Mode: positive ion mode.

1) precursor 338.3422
strong (>30%): 83.0857 [C6H11+] 97.1013 [C7H13+] 303.3048 [C22H39+ loss of H2O + NH3] 321.3158 [C22H41O+ loss of NH3] 338.3427 [C22H44NO+ precursor]
medium (5-30%): 81.0703 [C6H9+] 95.0855 [C7H11+] 100.0759 [C5H10NO+] 107.0858 [C8H11+] 109.1010 [C8H13+] 111.0802 [C7H11O+] 111.1172 [C8H15+] 114.0915 [C6H12NO+] 121.1012 [C9H13+] 123.1171 [C9H15+] 135.1172 [C10H15+] 139.1127 [C9H15O+] 142.1233 [C8H16NO+] 149.1328 [C11H17+] 329.3645
Result: [M+H]+ of FA 22:1 amide, C22H43NO. Estimated probability 0.95. Retention time: 5.8 min.

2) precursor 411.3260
strong (>30%): 173.0964 [C12H13O+] 191.1070 [C12H15O2+] 393.3156 [C28H41O+ loss of H2O] 411.3255 [C28H43O2+ precursor]
medium (5-30%): 81.0702 [C6H9+] 83.0859 [C6H11+] 109.1016 [C8H13+] 175.1126 [C12H15O+]
weak (<5%): 99.0803 107.0855 [C8H11+] 121.1012 [C9H13+] 215.1435 [C15H19O+] 269.1889 [C19H25O+] 270.7067 275.0081 342.1555 373.3291
Result: The ion is C28H43O2+. Likely class: Steroids and steroid derivatives. Estimated probability 1.00. Retention time: 5.9 min.

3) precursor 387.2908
strong (>30%): 195.1018 [C11H15O3+] 251.1645 [C15H23O3+] 387.2905 [C25H39O3+ precursor]
medium (5-30%): 81.0703 [C6H9+] 95.0858 [C7H11+] 109.1015 [C8H13+] 121.1016 [C9H13+] 125.0966 [C8H13O+] 137.1327 [C10H17+] 149.0969 [C10H13O+] 153.0919 [C9H13O2+] 167.1071 [C10H15O2+] 177.0910 [C11H13O2+] 249.1496 [C15H21O3+] 331.2275 [C21H31O3+ loss of C4H8]
weak (<5%): 93.0702 107.0859 123.1172 125.0603 163.1123 181.1222 265.1801
Result: Ion C25H39O3+, likely [M+H]+ of C25H38O3; structure open. Estimated probability 0.96. Retention time: 5.9 min.
Possible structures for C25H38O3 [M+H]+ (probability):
CC(C)CC(CC1=CCC2CC1C2(C)C)C1C(=O)C(C)(C)C(=O)C(C)(C)C1=O, p=0.15
C=CC1(CCC=C(C)C)CC(CC(C)C)C2=C(O1)C(C)(C)C(=O)C(C)(C)C2=O, p=0.09
CC(C)CC1CC2(CCC3CC2C3(C)C)OC2=C1C(=O)C(C)(C)C(=O)C2(C)C, p=0.08
CC(C)CC1CC2(CC3CC(C2)C3(C)C)OC2=C1C(=O)C(C)(C)C(=O)C2(C)C, p=0.06
CC(C)CC1C2=C(OC3(C)C=CC(C(C)C)CC13)C(C)(C)C(=O)C(C)(C)C2=O, p=0.05
something else, p=0.57

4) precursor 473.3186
strong (>30%): 249.0680 [C13H14O3P+] 305.1298 [C17H22O3P+] 361.1942 [C21H30O3P+] 417.2561 [C25H38O3P+ loss of C4H8]
medium (5-30%): 307.7448 473.3218 [C29H46O3P+ precursor]
Result: Ion C29H46O3P+, likely [M+H]+ of C29H45O3P; structure open. Likely class: Benzene and substituted derivatives. Estimated probability 0.92. Retention time: 6.0 min.
Possible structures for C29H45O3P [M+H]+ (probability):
CC(C)(C)c1ccc(OP(C)(=O)Oc2ccc(C(C)(C)C)cc2C(C)(C)C)c(C(C)(C)C)c1, p=0.25
bis(2,4-ditert-butylphenyl) methyl phosphite, COP(Oc1ccc(C(C)(C)C)cc1C(C)(C)C)Oc1ccc(C(C)(C)C)cc1C(C)(C)C, p=0.14
Cc1cc(C(C)(C)C)c(OP(O)Oc2ccc(C(C)(C)C)cc2C(C)(C)C)c(C(C)(C)C)c1, p=0.11
something else, p=0.50

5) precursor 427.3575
strong (>30%): 83.0858 [C6H11+] 409.3469 [C29H45O+ loss of H2O]
medium (5-30%): 95.0859 [C7H11+] 97.0650 [C6H9O+] 97.1013 [C7H13+] 109.1015 [C8H13+] 121.1014 [C9H13+] 133.1013 [C10H13+] 253.1957 [C19H25+] 427.3586 [C29H47O2+ precursor]
weak (<5%): 81.0702 [C6H9+] 110.0409 147.1173 157.1026 163.1114 [C11H15O+] 271.2073 [C19H27O+]
Result: The ion is C29H47O2+. Likely class: Steroids and steroid derivatives. Estimated probability 0.98. Retention time: 6.0 min.

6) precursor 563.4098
strong (>30%): 545.3998 [C37H53O3+ loss of H2O]
medium (5-30%): 81.0701 [C6H9+] 95.0857 [C7H11+] 105.0701 [C8H9+] 107.0858 [C8H11+] 109.1014 [C8H13+] 119.0857 [C9H11+] 121.1014 [C9H13+] 135.1169 [C10H15+] 147.1172 [C11H15+] 149.1328 [C11H17+] 161.1327 [C12H17+] 177.0912 [C11H13O2+] 189.0914 [C12H13O2+] 203.1798 [C15H23+] 205.0866 [C12H13O3+] 206.0941 207.1017 [C12H15O3+] 217.0865 [C13H13O3+] 287.1651 [C18H23O3+] 343.2266 [C22H31O3+] 563.4130 [C37H55O4+ precursor]
weak (<5%): 93.0700 123.1171 133.1012 [C10H13+] 159.1173 163.1489 175.1484 [C13H19+] 187.1485 189.1642 231.2116 257.2270 259.2431 [C19H31+] 271.2423 [C20H31+] 329.2130 [C21H29O3+] 449.3051
Result: The ion is C37H55O4+. Estimated probability 0.99. Retention time: 6.0 min.

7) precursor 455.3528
strong (>30%): 251.1645 [C15H23O3+]
medium (5-30%): 81.0702 [C6H9+] 95.0858 [C7H11+] 107.0855 [C8H11+] 109.1015 [C8H13+] 121.1015 [C9H13+] 123.1169 [C9H15+] 135.1170 [C10H15+] 149.1326 [C11H17+] 167.1071 [C10H15O2+] 177.0911 [C11H13O2+] 195.1019 [C11H15O3+] 205.1954 [C15H25+] 455.3528 [C30H47O3+ precursor]
weak (<5%): 93.0702 [C7H9+] 139.1115 149.0958 153.0913 163.1483 [C12H19+]
Result: The ion is C30H47O3+. Estimated probability 1.00. Retention time: 6.0 min.
Possible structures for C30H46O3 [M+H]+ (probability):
CC1=CCCC2(CC(CC(C)C)C3=C(O2)C(C)(C)C(=O)C(C)(C)C3=O)C2CC(C)(C)C2CC1, p=0.20
C=C1CCCC2(C)OC3=C(C(=O)C(C)(C)C(=O)C3(C)C)C(CC(C)C)C2CC2C1CC2(C)C, p=0.16
CC(C)CC1C2=C(OC3(C)C=C4C(C(C)C)CCC(C)C4CC13)C(C)(C)C(=O)C(C)(C)C2=O, p=0.12
C=C1CCC2C(CC(C)C)C3=C(OC2(C)CCC2C1CC2(C)C)C(C)(C)C(=O)C(C)(C)C3=O, p=0.07
something else, p=0.45

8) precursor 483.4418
strong (>30%): 433.4045 [C29H53O2+ loss of CH6O2]
medium (5-30%): 81.0702 [C6H9+] 83.0857 [C6H11+] 93.0701 [C7H9+] 95.0857 [C7H11+] 97.1013 [C7H13+] 107.0855 [C8H11+] 109.1013 [C8H13+] 121.1012 [C9H13+] 123.1169 [C9H15+] 135.1168 [C10H15+]
weak (<5%): 79.0546 81.0338 83.0495 [C5H7O+] 111.1172 137.1328 415.3929 [C29H51O+ loss of CH8O3]
Result: Ion C30H59O4+, likely [M+H]+ of C30H58O4; structure open. Estimated probability 0.79. Retention time: 6.3 min.

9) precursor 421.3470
strong (>30%): 173.1325 [C13H17+] 217.1592 [C15H21O+]
medium (5-30%): 95.0856 [C7H11+] 109.1013 [C8H13+] 121.1016 [C9H13+] 159.1170 [C12H15+] 175.1477 [C13H19+] 199.1476 [C15H19+] 421.3463 [C30H45O+ precursor]
weak (<5%): 81.0700 107.0859 [C8H11+] 119.0853 133.1015 135.1168 145.1016 [C11H13+] 147.1169 149.0960 157.1013 177.1646 189.1637 231.1749 403.3354
Result: The ion is C30H45O+. Likely class: Prenol lipids. Estimated probability 0.99. Retention time: 6.3 min.

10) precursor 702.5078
strong (>30%): 573.4885 [C37H65O4+]
medium (5-30%): 79.0546 [C6H7+] 81.0701 [C6H9+] 83.0858 [C6H11+] 85.1013 [C6H13+] 93.0702 [C7H9+] 95.0856 [C7H11+] 109.1013 [C8H13+] 119.0855 [C9H11+] 121.1014 [C9H13+] 169.0263 [C4H10O5P+]
weak (<5%): 91.0544 97.1013 107.0860 133.1011 135.1168 [C10H15+] 313.2732
Result: The ion is C38H73NO8P+. Likely class: Glycerophospholipids. Estimated probability 0.99. Retention time: 6.5 min.

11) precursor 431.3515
strong (>30%): 167.0704 [C9H11O3+] 431.3509 [C28H47O3+ precursor]
medium (5-30%): 81.0701 [C6H9+] 151.0754 [C9H11O2+] 165.0545 [C9H9O3+] 165.0910 [C10H13O2+] 177.0916 [C11H13O2+] 181.0863 [C10H13O3+] 193.0855 [C11H13O3+] 203.1067 [C13H15O2+] 207.1019 [C12H15O3+] 221.1170 [C13H17O3+] 235.1334 [C14H19O3+]
weak (<5%): 83.0856 85.1015 93.0691 95.0856 97.1010 109.1012 111.1171 137.0596 139.0752 161.0959 175.0758 179.0702 179.1061 189.0911 217.1224 413.3414
Result: The ion is C28H47O3+. Likely class: Prenol lipids. Estimated probability 0.99. Retention time: 6.6 min.

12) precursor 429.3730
strong (>30%): 165.0912 [C10H13O2+] 429.3723 [C29H49O2+ precursor]
medium (5-30%): 85.1013 [C6H13+] 95.0858 [C7H11+] 149.0965 [C10H13O+] 163.1119 [C11H15O+] 175.1124 [C12H15O+] 177.0915 [C11H13O2+] 191.1072 [C12H15O2+] 205.1231 [C13H17O2+] 219.1384 [C14H19O2+]
weak (<5%): 109.1013 123.1165 137.0958 201.1283
Result: The ion is C29H49O2+. Likely class: Prenol lipids. Estimated probability 0.98. Retention time: 6.6 min.

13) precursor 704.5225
strong (>30%): 575.5037 [C37H67O4+]
medium (5-30%): 81.0702 [C6H9+] 83.0857 [C6H11+] 85.1014 [C6H13+] 93.0702 [C7H9+] 95.0858 [C7H11+] 109.1010 [C8H13+] 123.1172 [C9H15+] 169.0263 [C4H10O5P+]
weak (<5%): 91.0544 97.1011 107.0856 119.0862 137.1327 239.2375
Result: The ion is C38H75NO8P+. Likely class: Glycerophospholipids. Estimated probability 1.00. Retention time: 7.3 min.

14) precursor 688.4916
strong (>30%): 81.0700 [C6H9+] 95.0855 [C7H11+] 547.4725 [C35H63O4+] 559.4731 [C36H63O4+]
medium (5-30%): 79.0544 [C6H7+] 83.0857 [C6H11+] 93.0699 [C7H9+] 97.1014 [C7H13+] 109.1012 [C8H13+] 121.1013 [C9H13+] 123.1169 [C9H15+] 135.1170 [C10H15+] 149.1328 [C11H17+] 237.2208 [C16H29O+] 573.4854 576.5072
weak (<5%): 77.8704 85.1011 107.0855 [C8H11+] 111.1171 [C8H15+] 137.1334 163.1489 [C12H19+] 169.0266 184.0735 [C5H15NO4P+] 208.8109 280.2639 287.7951 316.2752 369.9093 438.7400 501.7181
Result: The ion is C37H71NO8P+. Likely class: Glycerophospholipids. Estimated probability 0.98. Retention time: 7.7 min.

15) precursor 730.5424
strong (>30%): 184.0735 [C5H15NO4P+] 601.5197 [C39H69O4+]
medium (5-30%): 79.0544 [C6H7+] 81.0702 [C6H9+] 93.0699 [C7H9+] 95.0857 [C7H11+] 107.0857 [C8H11+] 109.1012 [C8H13+] 121.1013 [C9H13+] 169.0263 [C4H10O5P+] 573.4886 [C37H65O4+] 730.5529
weak (<5%): 83.0857 85.1011 86.0967 91.0545 97.1013 [C7H13+] 112.9998 123.1166 135.1170 [C10H15+] 156.9644 452.2243 495.7491 542.8188 575.4974 618.4587 722.4709
Result: [M+H]+ of PC 32:2, C40H76NO8P (rule-based lipid annotation). Only the total of carbons and double bonds is known. Retention time: 7.7 min.

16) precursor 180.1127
strong (>30%): 138.1026 [C7H12N3+ loss of C2H2O] 180.1127 [C9H14N3O+ precursor]
medium (5-30%): 97.0761 [C5H9N2+ loss of C4H5NO] 121.0761 [C7H9N2+ loss of C2H5NO] 122.0598 [C7H8NO+ loss of C2H6N2] 125.0824 139.0862 [C7H11N2O+ loss of C2H3N] 139.0974 162.1028 [C9H12N3+ loss of H2O] 163.0860 [C9H11N2O+ loss of NH3] 163.0978
weak (<5%): 80.0495 [C5H6N+] 81.0447 83.0603 [C4H7N2+ loss of C5H7NO] 94.0649 [C6H8N+ loss of C3H6N2O] 96.0809 [C6H10N+ loss of C3H4N2O] 98.0599 [C5H8NO+ loss of C4H6N2] 98.0966 [C6H12N+ loss of C3H2N2O] 109.0761 [C6H9N2+ loss of C3H5NO] 111.0918 [C6H11N2+ loss of C3H3NO] 122.0709 [C6H8N3+ loss of C3H6O] 122.0793 122.0962 [C8H12N+ loss of CH2N2O] 124.0869 [C6H10N3+ loss of C3H4O] 135.0918 [C8H11N2+ loss of CH3NO] 136.0869 [C7H10N3+ loss of C2H4O] 137.0705 137.0943 137.1069 [C8H13N2+ loss of HNCO] 139.1228 152.1179 [C8H14N3+ loss of CO] 153.1021
Result: The ion is C9H14N3O+. Estimated probability 0.99. Retention time: 7.7 min.

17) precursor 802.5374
strong (>30%): 86.0966 [C5H12N+] 146.9819 [C2H5NaO4P+] 619.4700
medium (5-30%): 93.0702 [C7H9+] 95.0856 [C7H11+] 184.0735 597.4854 734.4753 743.4604 [C41H69NaO8P+ loss of C3H9N] 802.5351 [C44H78NNaO8P+ precursor]
weak (<5%): 81.0699 [C6H9+] 107.0857 [C8H11+] 129.1207 145.8415 686.0602
Result: [M+Na]+ of PC 36:5, C44H78NO8P. Estimated probability 0.93. Retention time: 7.7 min.

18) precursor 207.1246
strong (>30%): 115.9641 148.0868 [C8H10N3+ loss of C2H5NO] 165.1136 [C8H13N4+ loss of C2H2O] 190.0975 [C10H12N3O+ loss of NH3] 207.1245 [C10H15N4O+ precursor]
medium (5-30%): 83.0606 [C4H7N2+] 107.0604 [C6H7N2+] 124.0869 [C6H10N3+ loss of C4H5NO] 133.9745 148.1120 149.0712 [C8H9N2O+ loss of C2H6N2] 149.1075 [C9H13N2+ loss of CH2N2O] 162.1019 [C9H12N3+ loss of CH3NO] 166.0976 [C8H12N3O+ loss of C2H3N] 189.1140 [C10H13N4+ loss of H2O]
weak (<5%): 81.0425 109.0760 116.9725 121.0758 [C7H9N2+ loss of C3H6N2O] 123.0918 [C7H11N2+ loss of C3H4N2O] 125.0711 [C6H9N2O+ loss of C4H6N2] 125.0816 125.0903 125.1073 [C7H13N2+ loss of C3H2N2O] 136.0875 147.0918 149.0819 [C7H9N4+ loss of C3H6O] 164.0819 164.1185 [C9H14N3+ loss of HNCO] 165.0778 165.1387 166.0588 166.1346 167.0819 179.1294 184.0020
Result: The ion is C10H15N4O+. Estimated probability 1.00. Retention time: 7.7 min.

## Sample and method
Species: Cucumis melo
MS platform: Q Exactive
Sample metadata: treatment: Pseudomonas 1606; material: root
Title: bacterized plants
